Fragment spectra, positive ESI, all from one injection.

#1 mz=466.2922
MAJOR at m/z 326.2757 325.2749 [C20H37O3+] 294.2778 [C19H36NO+].
MINOR at m/z 391.0394 327.2732 295.2809 273.8956 263.0334 251.2297 250.0185 238.2119 234.2315 233.2212 217.0481 216.0656 191.1805 183.0416 182.1514.
Result: Level 3: LPE 17:1 | C22H44NO7P | [M+H]+. It comes off at 385 s.

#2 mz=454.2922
MAJOR at m/z 314.2774 313.2739 [C19H37O3+] 282.2787 [C18H36NO+] 211.1326 [C12H19O3+].
MINOR at m/z 452.4511 411.1859 356.0445 354.2470 351.1519 332.9076 283.2788 276.2621 275.2464 254.0128 221.2258 [C16H29+] 215.2009 [C13H27O2+] 198.0509 192.1844.
Result: Lipid: LPE 16:0 (C21H44NO7P, [M+H]+). It comes off at 389 s.

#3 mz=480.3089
MAJOR at m/z 477.0456 412.9625 412.1293 388.8866 375.0436 340.2932 339.2901 [C21H39O3+] 339.1752 321.9981 316.2367 309.1699 300.1553 [C11H27NO6P+] 237.2201 [C16H29O+] 222.9420.
MINOR at m/z 477.3049 420.3027 338.7732 242.0375.
Result: LPE 18:1, C23H46NO7P, [M+H]+; lysophosphatidylethanolamine by its class-specific fragments. It comes off at 392 s.

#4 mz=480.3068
MAJOR at m/z 341.3006 340.2981 339.3574 339.2906 [C21H39O3+] 335.8514 314.2724 312.1062 308.2149 299.2450 295.0062 265.2558 255.0768 [C12H16O4P+] 248.2391 245.0638.
MINOR at m/z 300.8454 270.1819 [C11H29NO4P+] 247.2385 244.0126.
Result: [M+H]+ of LPE 18:1, C23H46NO7P (rule-based lipid annotation). It comes off at 393 s.

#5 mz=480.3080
MAJOR at m/z 340.2907 339.2888 [C21H39O3+] 308.2915.
MINOR at m/z 401.2473 399.3073 375.2473 370.1767 339.1895 331.2087 309.2911 304.0428 292.8900 287.1868 265.2473 247.2406 243.1886 232.8464 222.1961.
Result: Lipid: LPE 18:1 (C23H46NO7P, [M+H]+). It comes off at 399 s.

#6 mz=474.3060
MAJOR at m/z 401.1978 329.2353 [C21H31NO2+•] 310.1443 275.1905 237.0430 230.1471 229.1412 212.1435 [C15H18N+] 211.1327 [C12H19O3+].
MINOR at m/z 443.3450 421.2558 416.1647 397.2618 395.2090 357.1791 318.9950 193.1278 175.1088.
Result: Composition C24H44NO8+; not identified further. (p = 0.91). It comes off at 408 s.

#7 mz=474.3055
MAJOR at m/z 413.1485 229.1443 [C12H21O4+] 212.1351 211.1330 [C12H19O3+].
MINOR at m/z 439.2648 403.2523 357.2094 340.1883 339.1798 329.2260 321.1721 311.2240 286.0979 285.0956 230.1458 222.0830 221.0817 193.1235.
Result: Composition C24H44NO8+; not identified further. (p = 0.99). It comes off at 409 s.

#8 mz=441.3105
MAJOR at m/z 205.0978 [C11H13N2O2+] 188.0706 [C11H10NO2+].
MINOR at m/z 405.2602 395.3327 395.2971 383.2581 379.2182 341.1084 325.2164 310.9660 308.3315 306.9586 302.0932 299.1086 273.1995 245.0431 189.0679 187.0811.
Result: C27H41N2O3+; most likely C27H40N2O3 as [M+H]+. No structure assigned. Likely class: Carboxylic acids and derivatives. (p = 0.98). It comes off at 461 s.

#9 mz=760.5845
MAJOR at m/z 616.5674 [C40H74NO3+] 576.5234 575.5023 [C37H67O4+] 453.2290 418.6837 185.0768 184.0739 [C5H15NO4P+].
MINOR at m/z 741.4479 705.3943 695.7445 570.3435 481.3794 [C29H54O3P+] 480.4899 464.4348 415.2499 348.1838 239.1087 186.0839.
Result: Fragments are those of a phosphatidylcholine. Mass fits PC 34:1, C42H82NO8P, as [M+H]+. It comes off at 528 s.

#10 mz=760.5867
MAJOR at m/z 760.5880 [C42H83NO8P+ precursor] 758.6120 758.5623 711.4489 651.7181 637.0777 577.5084 576.5026 575.5045 [C37H67O4+] 555.2638 317.6768 185.0767 184.0718 177.1646.
MINOR at m/z 701.4528 665.4353 641.3918 183.9835.
Result: Fragments are those of a phosphatidylcholine. Mass fits PC 34:1, C42H82NO8P, as [M+H]+. It comes off at 530 s.

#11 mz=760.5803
MAJOR at m/z 758.5680 576.5115 575.5048 [C37H67O4+] 570.4127 [C28H61NO8P+] 305.9317 190.1640 189.1283 184.0723 [C5H15NO4P+].
MINOR at m/z 760.5869 [C42H83NO8P+ precursor] 758.4943 757.3486 518.2908 484.4283 409.1575 401.0827 291.1556 223.1666 184.8894.
Result: Fragments are those of a phosphatidylcholine. Mass fits PC 34:1, C42H82NO8P, as [M+H]+. It comes off at 536 s.

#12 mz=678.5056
MAJOR at m/z 664.6622 618.4309 618.3875 616.3755 558.3917 551.3221 537.4848 [C34H65O4+] 509.5016 454.2916 [C21H45NO7P+] 442.1640 440.2094 414.1757 309.2773 [C20H37O2+] 294.1273 283.2627 [C18H35O2+] 275.1323 265.1412 213.1228.
Result: Lipid: PE 31:0 (C36H72NO8P, [M+H]+). Only the total of carbons and double bonds is known. It comes off at 539 s.

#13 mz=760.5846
MAJOR at m/z 704.4391 575.5021 [C37H67O4+] 355.1698 263.2356 [C18H31O+] 184.0744.
MINOR at m/z 758.4689 601.3555 583.3090 577.5179 [C37H69O4+] 576.5190 476.1377 424.1634 398.3983 [C25H52NO2+] 382.2393 373.2041 352.1870 [C15H31NO6P+] 337.2743 [C21H37O3+] 313.2668.
Result: Lipid: PC 34:1 (C42H82NO8P, [M+H]+). It comes off at 541 s.

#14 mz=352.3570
MAJOR at m/z 352.3564 [C23H46NO+ precursor] 271.2825 270.2788 [C17H36NO+].
Result: C23H46NO+; most likely C23H45NO as [M+H]+. No structure assigned. (p = 0.91). It comes off at 560 s.
Structure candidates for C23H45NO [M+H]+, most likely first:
  N-cyclohexylheptadecanamide, CCCCCCCCCCCCCCCCC(=O)NC1CCCCC1: 0.25
  CCCCCCCCCCCCCCCC(=O)N(C)C1CCCCC1 (in silico): 0.04
  not listed: 0.71

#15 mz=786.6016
MAJOR at m/z 414.2742 413.2646 [C19H42O7P+] 394.3022 393.2938 184.0750 [C12H10NO+].
MINOR at m/z 786.6105 783.1559 603.5408 517.4126 395.2959 [C27H39O2+] 395.1490 393.1242 388.1999 365.1702 [C16H30O7P+] 321.1769 239.1477 200.1392 185.0769.
Result: Composition C44H85NO8P+; not identified further. Likely class: Glycerophospholipids. (p = 0.95). It comes off at 562 s.

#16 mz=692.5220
MAJOR at m/z 553.5114 552.5089 551.5031 [C35H67O4+].
MINOR at m/z 690.4923 689.4785 678.4761 677.4669 632.4453 581.3519 576.5038 575.4994 566.3415 523.4750 520.3275 327.2863 299.2545 296.2960 279.2306 [C18H31O2+].
Result: PE 32:0, C37H74NO8P, [M+H]+; phosphatidylethanolamine by its class-specific fragments. It comes off at 578 s.

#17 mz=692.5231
MAJOR at m/z 678.4662 677.4587 655.1168 634.4536 576.5068 575.5099 553.5417 552.5127 551.5038 [C35H67O4+] 468.3055 424.2567 391.2651.
MINOR at m/z 635.3381 565.3402 378.3041 373.2354 312.2530 [C18H34NO3+] 282.3128.
Result: PE 32:0, C37H74NO8P, [M+H]+; phosphatidylethanolamine by its class-specific fragments. It comes off at 609 s.

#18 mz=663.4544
MAJOR at m/z 607.3919 [C38H56O4P+] 552.3332 551.3276 [C34H48O4P+] 496.2701 495.2665 [C30H40O4P+] 439.2034 [C26H32O4P+].
MINOR at m/z 608.3948 553.3326 497.2727 440.2084 383.1434.
Result: [M+H]+ of Tris(2,4-di-tert-butylphenyl)phosphate (C42H63O4P); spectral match. CC(C)(C)c1ccc(OP(=O)(Oc2ccc(C(C)(C)C)cc2C(C)(C)C)Oc2ccc(C(C)(C)C)cc2C(C)(C)C)c(C(C)(C)C)c1. Belongs to Organic phosphoric acids and derivatives. It comes off at 681 s.

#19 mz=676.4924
MAJOR at m/z 673.6033 584.3867 576.5116 [C33H71NO4P+] 536.4719 535.4722 [C34H63O4+] 225.2199.
MINOR at m/z 674.6612 600.5331 529.2974 462.4760 414.2415 365.1367 361.1500 303.8315 295.2838 295.2107 281.9554 276.9950.
Result: Level 3: PE 31:1 | C36H70NO8P | [M+H]+. It comes off at 726 s.

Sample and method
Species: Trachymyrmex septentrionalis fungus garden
Mass spectrometer: maXis
Study design: Fungus garden samples from the ant Trachymyrmex septentrionalis were collected at several sites and extracted for untargeted LC-MS/MS. The data serve as a test set for the Network Annotation Propagation tool, with no experimental comparison.
Extract: dichloromethane/methanol
Method: C18 reversed phase, ESI, maXis Q-TOF
Material: fungus garden
Data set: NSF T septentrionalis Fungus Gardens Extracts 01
